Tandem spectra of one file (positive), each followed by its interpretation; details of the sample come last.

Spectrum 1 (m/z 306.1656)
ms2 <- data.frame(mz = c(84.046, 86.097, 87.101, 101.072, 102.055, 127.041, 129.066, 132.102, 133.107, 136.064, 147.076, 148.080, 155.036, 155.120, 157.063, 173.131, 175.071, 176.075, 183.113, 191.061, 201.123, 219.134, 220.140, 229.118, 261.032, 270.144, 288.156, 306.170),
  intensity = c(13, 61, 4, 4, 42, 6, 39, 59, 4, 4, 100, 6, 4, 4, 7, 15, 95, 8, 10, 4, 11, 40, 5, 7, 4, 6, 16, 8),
  assignment = c(NA, "C5H12N+", NA, NA, "C4H8NO2+", NA, "C5H9N2O2+", "C6H14NO2+", NA, NA, "C5H11N2O3+", NA, NA, NA, NA, NA, "C6H11N2O4+", NA, "C9H15N2O2+", NA, "C9H17N2O3+", "C9H19N2O4+", NA, "C10H17N2O4+", NA, "C12H20N3O4+", "C12H22N3O5+", "C12H24N3O6+ precursor"))
Assignment: Likely formula C12H23N3O6 ([M+H]+, ion C12H24N3O6+). Class: Polypeptides. Retention time: 0.7 min.
Structure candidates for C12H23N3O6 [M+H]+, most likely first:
Ser-Ser-Leu, CC(C)CC(NC(=O)C(CO)NC(=O)C(N)CO)C(=O)O, p=49%
Ser-Ser-Ile, CCC(C)C(NC(=O)C(CO)NC(=O)C(N)CO)C(=O)O, p=10%
none of these, p=41%

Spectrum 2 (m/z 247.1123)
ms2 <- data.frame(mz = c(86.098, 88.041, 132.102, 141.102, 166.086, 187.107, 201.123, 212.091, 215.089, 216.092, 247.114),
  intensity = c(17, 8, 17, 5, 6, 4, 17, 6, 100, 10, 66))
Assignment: No confident match or formula. Retention time: 0.7 min.

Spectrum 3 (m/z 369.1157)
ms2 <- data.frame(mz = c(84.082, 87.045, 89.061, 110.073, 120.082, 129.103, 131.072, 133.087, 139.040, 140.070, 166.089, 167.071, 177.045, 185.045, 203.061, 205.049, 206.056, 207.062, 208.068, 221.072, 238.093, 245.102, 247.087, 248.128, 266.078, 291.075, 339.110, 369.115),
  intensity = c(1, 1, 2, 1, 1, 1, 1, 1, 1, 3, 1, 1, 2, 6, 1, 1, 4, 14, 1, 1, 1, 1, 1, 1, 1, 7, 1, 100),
  assignment = c(NA, NA, NA, NA, NA, NA, NA, NA, "C7H7O3+", NA, NA, "C9H11O3+", NA, "C8H9O5+", NA, NA, NA, "C9H12NaO4+", NA, NA, NA, "C11H17O6+", NA, NA, NA, NA, NA, "C15H22NaO9+ precursor"))
Assignment: Likely formula C15H22O9 ([M+Na]+, ion C15H22NaO9+). Retention time: 0.7 min.

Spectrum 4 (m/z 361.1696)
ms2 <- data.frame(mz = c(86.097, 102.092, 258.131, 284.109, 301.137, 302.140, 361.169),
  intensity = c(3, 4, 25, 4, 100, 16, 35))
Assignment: Not annotated. Retention time: 0.8 min.

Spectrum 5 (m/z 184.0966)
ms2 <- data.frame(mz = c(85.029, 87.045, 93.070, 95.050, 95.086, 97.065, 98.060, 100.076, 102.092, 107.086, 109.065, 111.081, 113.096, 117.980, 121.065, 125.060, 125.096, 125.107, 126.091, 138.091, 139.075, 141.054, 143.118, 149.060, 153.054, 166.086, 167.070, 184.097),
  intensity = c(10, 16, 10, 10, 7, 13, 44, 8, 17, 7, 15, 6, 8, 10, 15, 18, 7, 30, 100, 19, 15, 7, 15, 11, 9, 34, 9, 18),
  assignment = c("C4H5O2+", "C4H7O2+", "C7H9+", "C6H7O+", "C7H11+", "C6H9O+", "C5H8NO+", "C5H10NO+", "C5H12NO+", "C8H11+", "C7H9O+", "C7H11O+", "C7H13O+", NA, "C8H9O+", "C7H9O2+", "C8H13O+", NA, "C7H12NO+", "C8H12NO+", "C8H11O2+", "C7H9O3+", NA, "C9H9O2+", "C8H9O3+", "C9H12NO2+", "C9H11O3+", "C9H14NO3+ precursor"))
Assignment: Ion formula C9H14NO3+; adduct and structure open. Retention time: 0.8 min.

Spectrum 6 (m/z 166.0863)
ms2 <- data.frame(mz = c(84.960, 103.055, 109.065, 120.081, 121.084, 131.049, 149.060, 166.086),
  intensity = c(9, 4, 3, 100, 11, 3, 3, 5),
  assignment = c(NA, "C8H7+", NA, "C8H10N+", NA, "C9H7O+", "C9H9O2+", "C9H12NO2+ precursor"))
Assignment: Tentative: Phenylalanine (C9H11NO2, [M+H]+), NC(Cc1ccccc1)C(=O)O, or a close isomer. Class: Organic acids and derivatives / Carboxylic acids and derivatives. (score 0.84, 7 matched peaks) Possibly an in-source product of scan 5. Retention time: 0.8 min.

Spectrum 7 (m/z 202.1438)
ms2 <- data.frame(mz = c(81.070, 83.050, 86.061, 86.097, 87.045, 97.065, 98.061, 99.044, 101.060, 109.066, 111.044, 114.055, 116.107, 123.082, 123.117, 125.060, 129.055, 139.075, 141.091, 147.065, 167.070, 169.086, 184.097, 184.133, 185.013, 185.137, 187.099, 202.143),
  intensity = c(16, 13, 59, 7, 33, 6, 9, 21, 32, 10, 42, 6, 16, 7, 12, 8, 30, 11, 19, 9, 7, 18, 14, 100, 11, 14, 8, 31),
  assignment = c("C6H9+", "C5H7O+", "C4H8NO+", "C5H12N+", "C4H7O2+", "C6H9O+", NA, "C5H7O2+", "C5H9O2+", NA, "C6H7O2+", "C5H8NO2+", "C6H14NO+", NA, "C9H15+", "C7H9O2+", "C6H9O3+", "C8H11O2+", "C8H13O2+", NA, NA, NA, NA, "C10H18NO2+", NA, NA, NA, "C10H20NO3+ precursor"))
Assignment: Likely formula C10H19NO3 ([M+H]+, ion C10H20NO3+). Retention time: 0.9 min.

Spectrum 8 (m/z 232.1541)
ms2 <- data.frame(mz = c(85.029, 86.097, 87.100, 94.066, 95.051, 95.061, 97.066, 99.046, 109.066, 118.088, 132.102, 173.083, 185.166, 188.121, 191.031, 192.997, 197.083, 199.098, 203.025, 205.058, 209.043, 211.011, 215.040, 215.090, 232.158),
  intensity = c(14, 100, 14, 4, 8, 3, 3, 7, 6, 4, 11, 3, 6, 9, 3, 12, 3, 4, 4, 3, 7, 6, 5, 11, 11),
  assignment = c("C4H5O2+", "C5H12N+", NA, "C6H8N+", NA, NA, NA, NA, NA, NA, "C6H14NO2+", NA, NA, NA, NA, NA, NA, NA, NA, NA, NA, NA, NA, NA, NA))
Assignment: Ion formula C11H22NO4+; adduct and structure open. Class: Carboxylic acids and derivatives. Retention time: 0.9 min.

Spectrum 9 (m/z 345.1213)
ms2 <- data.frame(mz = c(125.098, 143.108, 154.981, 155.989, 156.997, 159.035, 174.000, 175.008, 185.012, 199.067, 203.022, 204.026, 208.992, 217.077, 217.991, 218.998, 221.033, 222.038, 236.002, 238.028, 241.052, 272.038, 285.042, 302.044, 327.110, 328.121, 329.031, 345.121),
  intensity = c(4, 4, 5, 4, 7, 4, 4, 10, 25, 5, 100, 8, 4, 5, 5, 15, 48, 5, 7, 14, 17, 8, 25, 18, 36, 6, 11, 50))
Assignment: Unknown. Retention time: 0.9 min.

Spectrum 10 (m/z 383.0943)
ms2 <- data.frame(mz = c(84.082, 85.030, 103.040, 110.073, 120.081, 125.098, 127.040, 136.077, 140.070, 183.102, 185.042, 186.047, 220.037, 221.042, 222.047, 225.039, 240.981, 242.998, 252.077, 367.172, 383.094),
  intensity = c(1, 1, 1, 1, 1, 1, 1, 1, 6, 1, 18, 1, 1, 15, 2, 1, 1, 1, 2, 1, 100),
  assignment = c(NA, NA, NA, NA, NA, NA, NA, NA, NA, "C10H15O3+", "C6H10NaO5+", NA, NA, "C9H10NaO5+", NA, "C10H9O6+", NA, NA, NA, NA, "C15H20NaO10+ precursor"))
Assignment: Likely formula C15H20O10 ([M+Na]+, ion C15H20NaO10+). Retention time: 1.0 min.
Structure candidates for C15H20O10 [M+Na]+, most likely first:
Glucosyringic acid, COc1cc(C(=O)O)cc(OC)c1OC1OC(CO)C(O)C(O)C1O, p=6%
Benzoic acid + 1O, 2MeO, O-Hex, COc1cc(C(=O)OC2OC(CO)C(O)C(O)C2O)cc(OC)c1O, p=6%
none of these, p=88%

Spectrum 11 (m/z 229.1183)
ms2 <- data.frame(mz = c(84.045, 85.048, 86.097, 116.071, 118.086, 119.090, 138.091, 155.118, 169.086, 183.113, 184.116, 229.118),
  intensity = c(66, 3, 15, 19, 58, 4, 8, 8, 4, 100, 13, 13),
  assignment = c("C4H6NO+", NA, "C5H12N+", "C5H10NO2+", "C5H12NO2+", NA, "C8H12NO+", "C8H15N2O+", NA, "C9H15N2O2+", NA, "C10H17N2O4+ precursor"))
Assignment: [M+H]+ of C10H16N2O4. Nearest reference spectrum Pyroglutamylvaline, O=C(NC(C(=O)O)C(C)C)C1CCC(=O)N1; the fit is partial, so an isomer is as likely. Compound class: Carboxylic acids and derivatives. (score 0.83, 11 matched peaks). Retention time: 1.0 min.

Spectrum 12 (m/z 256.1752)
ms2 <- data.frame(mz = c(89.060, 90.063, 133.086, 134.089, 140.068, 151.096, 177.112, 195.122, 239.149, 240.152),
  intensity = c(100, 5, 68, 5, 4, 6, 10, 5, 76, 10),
  assignment = c("C4H9O2+", NA, NA, NA, NA, "C6H15O4+", "C8H17O4+", "C8H19O5+", "C10H23O6+", NA))
Assignment: Best structure, with high confidence: pentaethylene glycol, OCCOCCOCCOCCOCCO (C10H22O6, [M+NH4]+). Class: Organooxygen compounds. Retention time: 1.0 min.
Structure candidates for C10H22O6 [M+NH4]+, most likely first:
pentaethylene glycol, OCCOCCOCCOCCOCCO, p=91%
none of these, p=9%

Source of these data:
Source given for the study: environmental samples
Mass spectrometer: Q Exactive
Preparation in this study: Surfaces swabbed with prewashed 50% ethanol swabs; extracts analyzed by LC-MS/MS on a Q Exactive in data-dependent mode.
Material: surface swab
Extract: 50% ethanol swab
Setting: roommates apartment
Project: MS Human Habitat Group 4
Accession: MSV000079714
